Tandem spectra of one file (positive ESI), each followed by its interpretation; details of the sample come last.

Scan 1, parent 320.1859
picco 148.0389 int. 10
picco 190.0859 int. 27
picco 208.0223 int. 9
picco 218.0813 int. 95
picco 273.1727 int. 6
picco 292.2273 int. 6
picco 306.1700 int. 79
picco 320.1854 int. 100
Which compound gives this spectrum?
Best ion formula, uncertain: C18H26NO4+. RT 5.3 min.

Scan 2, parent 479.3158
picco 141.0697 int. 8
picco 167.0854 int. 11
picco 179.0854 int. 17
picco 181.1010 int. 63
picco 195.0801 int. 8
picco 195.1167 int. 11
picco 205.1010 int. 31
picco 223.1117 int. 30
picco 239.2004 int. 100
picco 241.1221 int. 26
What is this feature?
Best ion formula, uncertain: C31H43O4+. RT 5.3 min.

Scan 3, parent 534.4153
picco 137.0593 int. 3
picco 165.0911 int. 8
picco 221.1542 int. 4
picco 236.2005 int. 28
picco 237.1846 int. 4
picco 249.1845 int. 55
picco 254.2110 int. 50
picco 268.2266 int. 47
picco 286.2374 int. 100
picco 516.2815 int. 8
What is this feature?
Best ion formula, uncertain: C32H56NO5+. RT 5.3 min.

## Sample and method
Organism or sample type: Pseudomonas
Mass spectrometer: Q Exactive
This injection: fraction: 14
Dataset: Fractions Pseudomonas
Keywords: Bioactivity guided fractionation
